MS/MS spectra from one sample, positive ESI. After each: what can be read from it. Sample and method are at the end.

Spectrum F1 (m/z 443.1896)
strong (>30%): 399.1999 [C18H32NaO8+ loss of CO2] 443.1893 [C19H32NaO10+ (precursor)]
medium (5-30%): 357.1892 [C16H30NaO7+ loss of C3H2O3] 407.2415
weak (<5%): 81.0701 [C6H9+] 100.1122 195.1359 [C10H20NaO2+] 223.1310
Likely formula C19H32O10 ([M+Na]+, ion C19H32NaO10+). Retention time: 10.4 min.

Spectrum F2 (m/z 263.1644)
strong (>30%): 263.1645 [C16H23O3+ (precursor)]
medium (5-30%): 81.0702 [C6H9+ loss of C10H14O3] 93.0701 [C7H9+ loss of C9H14O3] 105.0701 [C8H9+ loss of C8H14O3] 107.0857 [C8H11+ loss of C8H12O3] 119.0858 [C9H11+ loss of C7H12O3] 121.1014 [C9H13+ loss of C7H10O3] 133.1015 [C10H13+ loss of C6H10O3] 135.0806 [C9H11O+ loss of C7H12O2] 147.0807 [C10H11O+ loss of C6H12O2] 161.0965 [C11H13O+ loss of C5H10O2] 189.0914 [C12H13O2+ loss of C4H10O] 203.1435 [C14H19O+ loss of C2H4O2] 207.1021 245.1541 [C16H21O2+ loss of H2O]
weak (<5%): 79.0546 [C6H7+ loss of C10H16O3] 83.0494 [C5H7O+ loss of C11H16O2] 91.0544 [C7H7+ loss of C9H16O3] 95.0493 95.0857 [C7H11+ loss of C9H12O3] 109.0650 [C7H9O+ loss of C9H14O2] 131.0859 [C10H11+ loss of C6H12O3] 137.0962 [C9H13O+ loss of C7H10O2] 143.0857 [C11H11+ loss of C5H12O3] 157.1013 [C12H13+ loss of C4H10O3] 159.1172 [C12H15+ loss of C4H8O3] 163.0757 [C10H11O2+ loss of C6H12O] 185.1327 [C14H17+ loss of C2H6O3]
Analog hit: 9,9a-dihydroxy-3,4a,5-trimethyl-5,6,7,8,8a,9-hexahydro-4H-benzo[f][1]benzofuran-2-one | CC1=C2CC3(C)C(C)CCCC3C(O)C2(O)OC1=O | [M+H-H2O]+ | delta +14.0157 | +CH2. That gives C16H23O3+. The formula is firmer than the structure. Retention time: 10.5 min.

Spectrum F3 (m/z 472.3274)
strong (>30%): 210.1494 [C12H20NO2+] 228.1600 [C12H22NO3+] 256.1911 [C14H26NO3+] 302.1963 [C15H28NO5+ loss of C10H18O2]
medium (5-30%): 79.0545 [C6H7+] 80.0497 [C5H6N+] 81.0702 [C6H9+] 93.0701 [C7H9+] 136.0620 192.1385 [C12H18NO+] 208.1341 [C12H18NO2+] 284.1858 [C15H26NO4+ loss of C10H20O3] 319.2269 408.2724 454.3167 [C25H44NO6+ loss of H2O]
weak (<5%): 90.0553 [C3H8NO2+] 95.0857 [C7H11+] 105.0701 [C8H9+] 107.0857 [C8H11+] 109.1015 [C8H13+] 119.0858 [C9H11+] 121.1013 [C9H13+] 125.0964 [C8H13O+] 142.0498 164.1437 167.1074 [C10H15O2+] 273.1848 454.2435
The ion is C25H46NO7+. Another ion of the same compound would help confirm this. Retention time: 10.5 min.

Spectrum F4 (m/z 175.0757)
strong (>30%): 160.0523 [C10H8O2+•] 175.0757 [C11H11O2+ (precursor)]
medium (5-30%): 105.0701 [C8H9+ loss of C3H2O2] 115.0545 [C9H7+ loss of C2H4O2] 117.0701 [C9H9+ loss of C2H2O2] 119.0858 [C9H11+ loss of C2O2] 133.1014 144.0573 [C10H8O+•]
weak (<5%): 81.0702 91.0544 [C7H7+ loss of C4H4O2] 129.0701 [C10H9+ loss of CH2O2] 132.0573 143.0495 [C10H7O+ loss of CH4O] 147.0807 [C10H11O+ loss of CO] 147.1170
The ion is C11H11O2+. Retention time: 10.5 min.

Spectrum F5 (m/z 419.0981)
strong (>30%): 255.0655 [C15H11O4+ loss of C5H8O6] 284.0680 [C16H12O5+•] 299.0549 [C16H11O6+ loss of C4H8O4] 331.0815 [C17H15O7+ loss of C3H4O3] 419.0981 [C20H19O10+ (precursor)]
medium (5-30%): 256.0734 [C15H12O4+•] 287.0549 [C15H11O6+ loss of C5H8O4] 311.0546 [C17H11O6+ loss of C3H8O4] 312.0629 [C17H12O6+•] 315.0498 [C16H11O7+ loss of C4H8O3] 329.0658 [C17H13O7+ loss of C3H6O3] 330.0737 [C17H14O7+•]
weak (<5%): 253.0496 270.0531 283.0608 [C16H11O5+ loss of C4H8O5] 286.0465
The ion is C20H19O10+. Retention time: 10.5 min.

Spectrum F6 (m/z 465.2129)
strong (>30%): 79.0546 [C6H7+] 81.0702 [C6H9+] 93.0701 [C7H9+] 109.0650 [C7H9O+] 113.0599 [C6H9O2+] 135.0806 [C9H11O+] 273.1852 [C18H25O2+ loss of C6H8O7] 291.1955 [C18H27O3+ loss of C6H6O6] 447.2025 [C24H31O8+ loss of H2O]
medium (5-30%): 91.0544 [C7H7+] 95.0493 [C6H7O+] 95.0857 [C7H11+] 105.0701 [C8H9+] 107.0492 [C7H7O+] 107.0857 [C8H11+] 117.0701 [C9H9+] 119.0858 [C9H11+] 131.0858 [C10H11+] 133.1014 [C10H13+] 135.1171 [C10H15+] 143.0859 [C11H11+] 145.1015 [C11H13+] 159.1171 [C12H15+] 161.0965 [C11H13O+] 175.1124 [C12H15O+] 217.1595 [C15H21O+] 255.1747 [C18H23O+] 437.2174 [C23H33O8+ loss of CO]
The ion is C24H33O9+. Retention time: 10.5 min.

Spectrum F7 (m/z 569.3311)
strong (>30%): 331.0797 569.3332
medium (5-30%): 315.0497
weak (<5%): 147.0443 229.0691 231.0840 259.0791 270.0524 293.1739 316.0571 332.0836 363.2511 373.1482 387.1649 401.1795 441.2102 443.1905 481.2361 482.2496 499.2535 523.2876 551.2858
Unknown. Retention time: 10.4 min.

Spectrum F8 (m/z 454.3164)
strong (>30%): 210.1493 [C12H20NO2+] 256.1911 [C14H26NO3+ loss of C11H18O3]
medium (5-30%): 81.0702 [C6H9+] 192.1388 [C12H18NO+] 208.1336 [C12H18NO2+] 228.1599 [C12H22NO3+] 284.1857 [C15H26NO4+ loss of C10H18O2] 302.1961 [C15H28NO5+ loss of C10H16O] 319.2269 [C20H31O3+ loss of C5H13NO3] 408.2688
weak (<5%): 79.0545 [C6H7+] 80.0498 83.0858 [C6H11+] 93.0702 94.0652 95.0856 [C7H11+] 107.0857 [C8H11+] 109.1013 119.0857 121.1015 125.0963 127.1119 167.1068 234.1494 [C14H20NO2+] 238.1442 [C13H20NO3+] 273.1851
The ion is C25H44NO6+. Retention time: 10.5 min.

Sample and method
Organism listed for the study: Solanum lycopersicum
Acquired on: Q Exactive
Extract: methanol-water (1:1)
Method: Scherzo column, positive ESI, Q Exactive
Title: Tomato Endophyte Positive Mode
